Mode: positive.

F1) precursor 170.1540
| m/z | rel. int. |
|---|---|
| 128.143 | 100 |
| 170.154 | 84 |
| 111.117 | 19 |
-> Likely formula C10H19NO ([M+H]+, ion C10H20NO+). Confidence 0.90. Eluted at 561 s.
Ranked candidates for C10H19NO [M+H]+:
N-oct-7-enylacetamide, C=CCCCCCCNC(C)=O (0.30)
other (0.70)
Annotated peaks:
111.117 C8H15+ loss of C2H5NO
128.143 C8H18N+ loss of C2H2O
170.154 C10H20NO+ precursor

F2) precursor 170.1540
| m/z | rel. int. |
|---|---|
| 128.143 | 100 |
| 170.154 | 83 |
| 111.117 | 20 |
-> Likely formula C10H19NO ([M+H]+, ion C10H20NO+). Confidence 0.92. Eluted at 566 s.
Annotated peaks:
111.117 C8H15+ loss of C2H5NO
128.143 C8H18N+ loss of C2H2O
170.154 C10H20NO+ precursor

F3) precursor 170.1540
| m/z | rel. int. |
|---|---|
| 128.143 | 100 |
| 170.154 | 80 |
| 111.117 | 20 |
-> Likely formula C10H19NO ([M+H]+, ion C10H20NO+). Confidence 0.90. Eluted at 574 s.
Ranked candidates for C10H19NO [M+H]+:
N-oct-7-enylacetamide, C=CCCCCCCNC(C)=O (0.30)
other (0.70)
Annotated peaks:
111.117 C8H15+ loss of C2H5NO
128.143 C8H18N+ loss of C2H2O
170.154 C10H20NO+ precursor

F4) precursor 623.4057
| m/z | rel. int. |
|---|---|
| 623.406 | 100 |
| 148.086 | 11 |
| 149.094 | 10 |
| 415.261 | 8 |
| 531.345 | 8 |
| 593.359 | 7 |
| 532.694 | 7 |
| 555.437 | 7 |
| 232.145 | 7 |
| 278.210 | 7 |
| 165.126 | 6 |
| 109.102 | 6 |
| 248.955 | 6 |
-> Ion formula C40H56NaO4+; adduct and structure open. Likely class: Prenol lipids. This ion alone may not settle the call. Confidence 0.97. Eluted at 577 s.
Annotated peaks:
109.102 C8H13+
149.094 C8H14NaO+
232.145 C15H20O2+•
415.261 C27H36NaO2+
593.359 C38H50NaO4+ loss of C2H6
623.406 C40H56NaO4+ precursor

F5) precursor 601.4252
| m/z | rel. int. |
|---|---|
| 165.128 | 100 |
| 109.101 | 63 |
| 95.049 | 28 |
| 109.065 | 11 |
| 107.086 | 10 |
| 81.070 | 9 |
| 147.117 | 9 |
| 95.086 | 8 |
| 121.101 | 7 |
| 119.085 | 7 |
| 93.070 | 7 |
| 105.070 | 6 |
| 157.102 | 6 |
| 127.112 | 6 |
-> Ion formula C40H57O4+; adduct and structure open. Confidence 1.00. Eluted at 578 s.
Annotated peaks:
81.070 C6H9+
93.070 C7H9+
95.049 C6H7O+
95.086 C7H11+
105.070 C8H9+
107.086 C8H11+
109.065 C7H9O+
109.101 C8H13+
119.085 C9H11+
121.101 C9H13+
127.112 C8H15O+
147.117 C11H15+
157.102 C12H13+
165.128 C11H17O+

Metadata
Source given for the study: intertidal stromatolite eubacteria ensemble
Mass spectrometer: Q Exactive
Preparation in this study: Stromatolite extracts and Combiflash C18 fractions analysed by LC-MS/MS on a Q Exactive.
Setting: intertidal pool
Project: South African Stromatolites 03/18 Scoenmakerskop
